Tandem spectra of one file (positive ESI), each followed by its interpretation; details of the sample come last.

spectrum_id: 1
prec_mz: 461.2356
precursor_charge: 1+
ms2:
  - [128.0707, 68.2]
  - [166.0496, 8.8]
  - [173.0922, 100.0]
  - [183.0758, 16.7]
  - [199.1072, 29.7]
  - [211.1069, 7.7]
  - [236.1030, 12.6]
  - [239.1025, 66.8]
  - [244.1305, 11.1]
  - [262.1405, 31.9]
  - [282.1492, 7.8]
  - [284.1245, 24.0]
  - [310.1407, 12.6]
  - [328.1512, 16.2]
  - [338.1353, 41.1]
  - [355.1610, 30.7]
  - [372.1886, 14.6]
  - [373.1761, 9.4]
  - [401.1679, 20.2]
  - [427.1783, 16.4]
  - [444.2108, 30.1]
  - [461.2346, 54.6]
C18H33N6O8+; most likely C18H32N6O8 as [M+H]+. No structure assigned. It comes off at 55 s.
Structure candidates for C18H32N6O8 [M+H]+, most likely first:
- CC(N)C(=O)NC(CCC(=O)NC(CCCC(N)C(=O)O)C(=O)NC(C)C(=O)O)C(N)=O (in silico) 0.21
- none of these 0.79
Peaks:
- 128.0707: C6H10NO2+
- 166.0496: C8H8NO3+
- 173.0922: C7H13N2O3+
- 183.0758: C8H11N2O3+
- 199.1072: C9H15N2O3+
- 211.1069: C10H15N2O3+
- 236.1030: C11H14N3O3+
- 239.1025: C11H15N2O4+
- 262.1405: C10H20N3O5+
- 284.1245: C12H18N3O5+
- 310.1407: C14H20N3O5+
- 328.1512: C14H22N3O6+
- 338.1353: C15H20N3O6+
- 355.1610: C15H23N4O6+
- 372.1886: C15H26N5O6+
- 401.1679: C16H25N4O8+
- 444.2108: C18H30N5O8+
- 461.2346: C18H33N6O8+ (precursor)

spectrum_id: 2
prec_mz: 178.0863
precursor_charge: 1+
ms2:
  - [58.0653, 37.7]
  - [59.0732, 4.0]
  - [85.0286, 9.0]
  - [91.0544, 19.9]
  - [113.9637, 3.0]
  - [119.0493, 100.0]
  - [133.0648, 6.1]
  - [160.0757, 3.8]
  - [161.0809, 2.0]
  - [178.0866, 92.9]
The ion is C10H12NO2+. It comes off at 134 s.
Structure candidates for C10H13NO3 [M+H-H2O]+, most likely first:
- N-Acetyldopamine, CC(=O)NCCc1ccc(O)c(O)c1 0.28
- none of these 0.72
Peaks:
- 58.0653: C3H8N+
- 85.0286: C4H5O2+
- 91.0544: C7H7+
- 119.0493: C8H7O+
- 133.0648: C9H9O+
- 178.0866: C10H12NO2+ (precursor)

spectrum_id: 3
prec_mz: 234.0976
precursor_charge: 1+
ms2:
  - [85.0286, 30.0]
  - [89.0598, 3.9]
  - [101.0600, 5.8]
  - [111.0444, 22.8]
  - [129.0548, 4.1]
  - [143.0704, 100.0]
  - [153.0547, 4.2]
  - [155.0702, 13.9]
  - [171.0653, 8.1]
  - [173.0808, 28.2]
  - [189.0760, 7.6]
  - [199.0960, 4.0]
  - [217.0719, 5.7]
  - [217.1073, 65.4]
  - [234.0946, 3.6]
The ion is C9H16NO6+. It comes off at 106 s.
Peaks:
- 85.0286: C4H5O2+
- 101.0600: C5H9O2+
- 111.0444: C6H7O2+
- 129.0548: C6H9O3+
- 143.0704: C7H11O3+
- 153.0547: C8H9O3+
- 155.0702: C8H11O3+
- 171.0653: C8H11O4+
- 173.0808: C8H13O4+
- 189.0760: C8H13O5+
- 234.0946: C9H16NO6+ (precursor)

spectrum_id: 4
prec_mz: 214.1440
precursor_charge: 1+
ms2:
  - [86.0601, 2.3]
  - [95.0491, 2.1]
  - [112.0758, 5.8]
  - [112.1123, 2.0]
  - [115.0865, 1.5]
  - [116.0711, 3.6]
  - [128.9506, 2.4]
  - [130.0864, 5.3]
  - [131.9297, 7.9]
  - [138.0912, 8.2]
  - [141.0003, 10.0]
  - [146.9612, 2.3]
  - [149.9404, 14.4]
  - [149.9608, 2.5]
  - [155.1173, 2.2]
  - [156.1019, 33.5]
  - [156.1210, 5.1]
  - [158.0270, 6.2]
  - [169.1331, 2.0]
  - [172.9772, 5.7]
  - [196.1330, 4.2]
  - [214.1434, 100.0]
The ion is C11H20NO3+. It comes off at 69 s.
Peaks:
- 86.0601: C4H8NO+
- 95.0491: C6H7O+
- 112.0758: C6H10NO+
- 112.1123: C7H14N+
- 116.0711: C5H10NO2+
- 130.0864: C6H12NO2+
- 138.0912: C8H12NO+
- 156.1019: C8H14NO2+
- 196.1330: C11H18NO2+
- 214.1434: C11H20NO3+ (precursor)

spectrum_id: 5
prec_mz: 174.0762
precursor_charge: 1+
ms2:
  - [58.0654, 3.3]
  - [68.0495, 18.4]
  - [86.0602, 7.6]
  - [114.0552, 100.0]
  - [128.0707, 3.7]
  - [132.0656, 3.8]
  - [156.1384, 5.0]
The ion is C7H12NO4+. Class: Carboxylic acids and derivatives. It comes off at 109 s.
Peaks:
- 68.0495: C4H6N+
- 86.0602: C4H8NO+
- 114.0552: C5H8NO2+

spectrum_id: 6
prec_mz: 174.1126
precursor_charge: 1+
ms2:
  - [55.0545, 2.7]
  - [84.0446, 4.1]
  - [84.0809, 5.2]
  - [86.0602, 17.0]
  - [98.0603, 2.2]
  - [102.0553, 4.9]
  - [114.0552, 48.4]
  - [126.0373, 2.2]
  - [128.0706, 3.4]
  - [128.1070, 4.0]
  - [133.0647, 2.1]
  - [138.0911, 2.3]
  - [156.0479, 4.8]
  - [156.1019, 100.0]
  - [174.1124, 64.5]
C8H16NO3+; most likely C8H15NO3 as [M+H]+. No structure assigned. Class: Pyrrolidines. It comes off at 144 s.
Structure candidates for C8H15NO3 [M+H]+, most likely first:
- 4-hydroxy-1-(3-hydroxy-2-methylpropyl)pyrrolidin-2-one, CC(CO)CN1CC(O)CC1=O 0.20
- 4-hydroxy-1-(4-hydroxybutyl)pyrrolidin-2-one, O=C1CC(O)CN1CCCCO 0.11
- 4-hydroxy-1-(3-hydroxybutan-2-yl)pyrrolidin-2-one, CC(O)C(C)N1CC(O)CC1=O 0.06
- none of these 0.63
Peaks:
- 84.0446: C4H6NO+
- 84.0809: C5H10N+
- 86.0602: C4H8NO+
- 102.0553: C4H8NO2+
- 114.0552: C5H8NO2+
- 156.1019: C8H14NO2+
- 174.1124: C8H16NO3+ (precursor)

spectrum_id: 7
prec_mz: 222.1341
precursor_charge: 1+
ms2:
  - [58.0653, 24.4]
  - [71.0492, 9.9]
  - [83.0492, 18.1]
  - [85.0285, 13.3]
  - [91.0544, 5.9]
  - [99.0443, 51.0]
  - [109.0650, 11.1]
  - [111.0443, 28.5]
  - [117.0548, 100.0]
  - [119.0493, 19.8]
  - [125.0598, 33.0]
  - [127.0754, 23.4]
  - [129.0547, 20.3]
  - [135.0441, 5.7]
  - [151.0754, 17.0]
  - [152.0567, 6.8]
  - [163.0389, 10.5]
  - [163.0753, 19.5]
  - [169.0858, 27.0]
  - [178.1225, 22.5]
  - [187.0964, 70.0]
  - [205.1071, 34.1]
The ion is C9H20NO5+. It comes off at 144 s.
Peaks:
- 71.0492: C4H7O+
- 83.0492: C5H7O+
- 85.0285: C4H5O2+
- 91.0544: C7H7+
- 99.0443: C5H7O2+
- 109.0650: C7H9O+
- 111.0443: C6H7O2+
- 117.0548: C5H9O3+
- 119.0493: C8H7O+
- 125.0598: C7H9O2+
- 127.0754: C7H11O2+
- 129.0547: C6H9O3+
- 151.0754: C9H11O2+
- 169.0858: C9H13O3+
- 187.0964: C9H15O4+
- 205.1071: C9H17O5+

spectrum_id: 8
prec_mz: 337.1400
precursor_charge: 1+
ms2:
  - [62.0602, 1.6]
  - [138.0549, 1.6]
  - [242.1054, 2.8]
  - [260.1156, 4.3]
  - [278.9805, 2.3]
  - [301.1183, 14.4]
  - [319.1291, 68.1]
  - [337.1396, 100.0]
C16H21N2O6+; most likely C16H20N2O6 as [M+H]+. No structure assigned. It comes off at 147 s.
Peaks:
- 301.1183: C16H17N2O4+
- 319.1291: C16H19N2O5+
- 337.1396: C16H21N2O6+ (precursor)

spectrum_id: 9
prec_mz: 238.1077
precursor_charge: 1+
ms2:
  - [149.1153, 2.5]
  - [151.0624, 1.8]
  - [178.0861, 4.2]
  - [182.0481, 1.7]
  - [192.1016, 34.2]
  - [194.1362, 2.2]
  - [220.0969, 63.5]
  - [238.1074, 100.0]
C12H16NO4+; most likely C12H15NO4 as [M+H]+. No structure assigned. It comes off at 140 s.
Peaks:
- 178.0861: C10H12NO2+
- 192.1016: C11H14NO2+
- 220.0969: C12H14NO3+
- 238.1074: C12H16NO4+ (precursor)

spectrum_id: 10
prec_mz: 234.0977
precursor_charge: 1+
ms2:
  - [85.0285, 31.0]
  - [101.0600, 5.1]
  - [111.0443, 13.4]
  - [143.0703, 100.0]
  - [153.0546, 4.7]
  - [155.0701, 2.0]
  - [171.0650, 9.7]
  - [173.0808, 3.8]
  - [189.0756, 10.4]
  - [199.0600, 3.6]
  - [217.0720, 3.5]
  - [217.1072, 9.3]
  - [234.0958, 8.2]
The ion is C9H16NO6+. It comes off at 149 s.
Peaks:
- 85.0285: C4H5O2+
- 101.0600: C5H9O2+
- 111.0443: C6H7O2+
- 143.0703: C7H11O3+
- 153.0546: C8H9O3+
- 171.0650: C8H11O4+
- 189.0756: C8H13O5+
- 234.0958: C9H16NO6+ (precursor)

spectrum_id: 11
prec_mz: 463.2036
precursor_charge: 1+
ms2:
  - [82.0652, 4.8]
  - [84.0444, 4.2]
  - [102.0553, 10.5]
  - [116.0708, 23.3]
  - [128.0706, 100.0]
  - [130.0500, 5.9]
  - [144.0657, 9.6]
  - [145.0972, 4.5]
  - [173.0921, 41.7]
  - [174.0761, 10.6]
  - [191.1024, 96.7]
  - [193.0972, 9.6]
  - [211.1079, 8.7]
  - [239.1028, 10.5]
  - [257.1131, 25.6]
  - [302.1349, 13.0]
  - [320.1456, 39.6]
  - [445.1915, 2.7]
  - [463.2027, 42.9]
C18H31N4O10+; most likely C18H30N4O10 as [M+H]+. No structure assigned. It comes off at 122 s.
Structure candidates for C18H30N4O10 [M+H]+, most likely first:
- CC(O)C(=O)NC(C)C(=O)NC(CCC(=O)NC(CCCC(N)C(=O)O)C(=O)O)C(=O)O (in silico) 0.22
- none of these 0.78
Peaks:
- 82.0652: C5H8N+
- 84.0444: C4H6NO+
- 102.0553: C4H8NO2+
- 116.0708: C5H10NO2+
- 128.0706: C6H10NO2+
- 130.0500: C5H8NO3+
- 144.0657: C6H10NO3+
- 145.0972: C6H13N2O2+
- 173.0921: C7H13N2O3+
- 174.0761: C7H12NO4+
- 191.1024: C7H15N2O4+
- 193.0972: C10H13N2O2+
- 211.1079: C10H15N2O3+
- 239.1028: C11H15N2O4+
- 257.1131: C11H17N2O5+
- 302.1349: C12H20N3O6+
- 320.1456: C12H22N3O7+
- 463.2027: C18H31N4O10+ (precursor)

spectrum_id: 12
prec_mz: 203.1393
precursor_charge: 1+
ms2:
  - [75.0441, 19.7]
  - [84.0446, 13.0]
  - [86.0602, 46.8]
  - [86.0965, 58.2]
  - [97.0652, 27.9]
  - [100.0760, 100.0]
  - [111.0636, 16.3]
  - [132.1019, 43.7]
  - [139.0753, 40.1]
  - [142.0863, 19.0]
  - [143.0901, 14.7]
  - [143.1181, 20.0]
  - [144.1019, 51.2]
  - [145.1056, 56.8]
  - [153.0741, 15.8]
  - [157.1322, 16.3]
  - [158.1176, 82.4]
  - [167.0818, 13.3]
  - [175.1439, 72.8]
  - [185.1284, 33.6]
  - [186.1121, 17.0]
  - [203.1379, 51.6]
C9H19N2O3+; most likely C9H18N2O3 as [M+H]+. No structure assigned. It comes off at 144 s.
Peaks:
- 75.0441: C3H7O2+
- 84.0446: C4H6NO+
- 86.0602: C4H8NO+
- 86.0965: C5H12N+
- 97.0652: C6H9O+
- 100.0760: C5H10NO+
- 132.1019: C6H14NO2+
- 139.0753: C8H11O2+
- 142.0863: C7H12NO2+
- 143.1181: C7H15N2O+
- 144.1019: C7H14NO2+
- 158.1176: C8H16NO2+
- 175.1439: C8H19N2O2+
- 185.1284: C9H17N2O2+
- 186.1121: C9H16NO3+
- 203.1379: C9H19N2O3+ (precursor)

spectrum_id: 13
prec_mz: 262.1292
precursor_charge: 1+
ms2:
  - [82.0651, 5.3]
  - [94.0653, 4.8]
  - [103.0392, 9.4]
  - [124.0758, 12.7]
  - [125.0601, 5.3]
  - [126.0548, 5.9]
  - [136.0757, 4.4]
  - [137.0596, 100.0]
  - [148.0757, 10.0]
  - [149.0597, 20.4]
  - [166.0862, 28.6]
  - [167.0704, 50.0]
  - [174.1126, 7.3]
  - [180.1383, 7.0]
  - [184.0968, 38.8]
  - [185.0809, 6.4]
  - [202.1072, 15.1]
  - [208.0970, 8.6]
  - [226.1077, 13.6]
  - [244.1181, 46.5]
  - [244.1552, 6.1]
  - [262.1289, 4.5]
C11H20NO6+; most likely C11H19NO6 as [M+H]+. No structure assigned. It comes off at 110 s.
Peaks:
- 82.0651: C5H8N+
- 94.0653: C6H8N+
- 103.0392: C4H7O3+
- 124.0758: C7H10NO+
- 125.0601: C7H9O2+
- 126.0548: C6H8NO2+
- 136.0757: C8H10NO+
- 137.0596: C8H9O2+
- 148.0757: C9H10NO+
- 149.0597: C9H9O2+
- 166.0862: C9H12NO2+
- 167.0704: C9H11O3+
- 174.1126: C8H16NO3+
- 184.0968: C9H14NO3+
- 185.0809: C9H13O4+
- 202.1072: C9H16NO4+
- 208.0970: C11H14NO3+
- 226.1077: C11H16NO4+
- 244.1181: C11H18NO5+
- 262.1289: C11H20NO6+ (precursor)

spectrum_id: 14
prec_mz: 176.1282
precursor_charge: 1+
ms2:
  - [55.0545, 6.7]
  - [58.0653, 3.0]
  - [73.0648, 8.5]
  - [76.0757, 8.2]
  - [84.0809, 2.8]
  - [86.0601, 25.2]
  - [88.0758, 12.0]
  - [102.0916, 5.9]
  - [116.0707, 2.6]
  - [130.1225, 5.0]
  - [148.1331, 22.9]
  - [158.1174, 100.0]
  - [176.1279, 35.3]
C8H18NO3+; most likely C8H17NO3 as [M+H]+. No structure assigned. It comes off at 145 s.
Structure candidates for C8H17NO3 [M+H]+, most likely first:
- O=CN(CCCO)CCCCO (in silico) 0.13
- none of these 0.87
Peaks:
- 55.0545: C4H7+
- 73.0648: C4H9O+
- 76.0757: C3H10NO+
- 86.0601: C4H8NO+
- 88.0758: C4H10NO+
- 102.0916: C5H12NO+
- 130.1225: C7H16NO+
- 148.1331: C7H18NO2+
- 158.1174: C8H16NO2+
- 176.1279: C8H18NO3+ (precursor)

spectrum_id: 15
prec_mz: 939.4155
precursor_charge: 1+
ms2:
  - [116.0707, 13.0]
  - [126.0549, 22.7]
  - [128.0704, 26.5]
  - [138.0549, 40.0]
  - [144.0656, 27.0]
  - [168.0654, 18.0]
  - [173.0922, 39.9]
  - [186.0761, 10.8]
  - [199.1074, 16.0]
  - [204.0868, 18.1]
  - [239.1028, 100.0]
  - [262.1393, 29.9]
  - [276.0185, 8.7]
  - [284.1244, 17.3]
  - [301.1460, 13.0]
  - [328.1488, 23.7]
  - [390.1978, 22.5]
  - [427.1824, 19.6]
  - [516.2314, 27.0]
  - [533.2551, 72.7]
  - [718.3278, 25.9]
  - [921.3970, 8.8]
[M+H]+ of C37H62N8O20: (NAG)(NAM)-AqmA, CC(=O)NC1C(OC2C(CO)OC(O)C(NC(C)=O)C2OC(C)C(=O)NC(C)C(=O)NC(CCC(=O)NC(CCCC(N)C(=O)O)C(=O)NC(C)C(=O)O)C(N)=O)OC(CO)C(O)C1O, or an isomer much like it. It comes off at 137 s.
Structure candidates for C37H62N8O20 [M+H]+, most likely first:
- (NAG)(NAM)-AqmA, CC(=O)NC1C(OC2C(CO)OC(O)C(NC(C)=O)C2OC(C)C(=O)NC(C)C(=O)NC(CCC(=O)NC(CCCC(N)C(=O)O)C(=O)NC(C)C(=O)O)C(N)=O)OC(CO)C(O)C1O 0.11
- none of these 0.89
Peaks:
- 116.0707: C5H10NO2+
- 126.0549: C6H8NO2+
- 128.0704: C6H10NO2+
- 138.0549: C7H8NO2+
- 144.0656: C6H10NO3+
- 168.0654: C8H10NO3+
- 173.0922: C7H13N2O3+
- 186.0761: C8H12NO4+
- 199.1074: C9H15N2O3+
- 204.0868: C8H14NO5+
- 239.1028: C11H15N2O4+
- 262.1393: C10H20N3O5+

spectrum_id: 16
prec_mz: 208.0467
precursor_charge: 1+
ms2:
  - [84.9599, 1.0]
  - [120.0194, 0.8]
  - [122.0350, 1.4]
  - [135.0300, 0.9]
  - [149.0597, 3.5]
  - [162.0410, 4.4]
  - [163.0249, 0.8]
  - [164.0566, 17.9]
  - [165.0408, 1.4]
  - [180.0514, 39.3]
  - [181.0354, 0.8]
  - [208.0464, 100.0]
[M+H]+ of Pterin-6-carboxylic acid (C7H5N5O3); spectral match. Nc1nc(=O)c2nc(C(=O)O)cnc2[nH]1. It comes off at 134 s.
Peaks:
- 122.0350: C5H4N3O+
- 162.0410: C6H4N5O+
- 164.0566: C6H6N5O+
- 165.0408: C6H5N4O2+
- 180.0514: C6H6N5O2+
- 181.0354: C6H5N4O3+
- 208.0464: C7H6N5O3+ (precursor)

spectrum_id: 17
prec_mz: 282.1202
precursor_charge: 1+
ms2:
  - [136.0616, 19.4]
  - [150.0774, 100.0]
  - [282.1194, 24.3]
The ion is C11H16N5O4+. It comes off at 140 s.
Peaks:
- 136.0616: C5H6N5+
- 150.0774: C6H8N5+
- 282.1194: C11H16N5O4+ (precursor)

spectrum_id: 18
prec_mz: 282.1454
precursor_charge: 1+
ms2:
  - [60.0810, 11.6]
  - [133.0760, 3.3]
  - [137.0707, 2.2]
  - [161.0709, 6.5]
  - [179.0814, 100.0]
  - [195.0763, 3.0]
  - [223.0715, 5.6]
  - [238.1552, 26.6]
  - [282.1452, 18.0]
Tentative composition C13H20N3O4+. It comes off at 137 s.
Peaks:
- 60.0810: C3H10N+
- 161.0709: C9H9N2O+
- 179.0814: C9H11N2O2+
- 223.0715: C10H11N2O4+
- 238.1552: C12H20N3O2+
- 282.1452: C13H20N3O4+ (precursor)

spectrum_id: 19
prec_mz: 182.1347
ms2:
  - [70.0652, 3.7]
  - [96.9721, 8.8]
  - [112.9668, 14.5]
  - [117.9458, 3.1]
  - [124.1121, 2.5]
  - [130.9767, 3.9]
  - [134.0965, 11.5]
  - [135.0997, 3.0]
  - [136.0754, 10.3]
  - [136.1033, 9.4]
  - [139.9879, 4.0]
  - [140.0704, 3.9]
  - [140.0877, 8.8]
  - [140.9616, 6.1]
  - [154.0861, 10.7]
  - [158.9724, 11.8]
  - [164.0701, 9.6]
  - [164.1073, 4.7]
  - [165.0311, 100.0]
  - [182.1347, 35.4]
No annotation. It comes off at 149 s.

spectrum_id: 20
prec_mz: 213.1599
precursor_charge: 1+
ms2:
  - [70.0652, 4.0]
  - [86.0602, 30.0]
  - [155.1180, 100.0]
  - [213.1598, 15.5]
C11H21N2O2+; most likely C11H20N2O2 as [M+H]+. No structure assigned. It comes off at 96 s.
Structure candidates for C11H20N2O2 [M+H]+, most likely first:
- N-ethyl-N-methyl-2-(2-oxopropyl)pyrrolidine-1-carboxamide, CCN(C)C(=O)N1CCCC1CC(C)=O 0.15
- N-methyl-3-[2-(2-oxopropyl)pyrrolidin-1-yl]propanamide, CNC(=O)CCN1CCCC1CC(C)=O 0.04
- none of these 0.81
Peaks:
- 86.0602: C4H8NO+
- 155.1180: C8H15N2O+
- 213.1598: C11H21N2O2+ (precursor)

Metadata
Species named by the depositors: Cyanobacteria
Acquired on: Q Exactive
Study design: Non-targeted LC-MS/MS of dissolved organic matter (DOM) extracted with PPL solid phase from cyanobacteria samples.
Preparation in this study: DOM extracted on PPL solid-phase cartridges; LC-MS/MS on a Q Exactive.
Extract: PPL solid phase extraction
Material: dissolved organic matter PPL extract
Dataset: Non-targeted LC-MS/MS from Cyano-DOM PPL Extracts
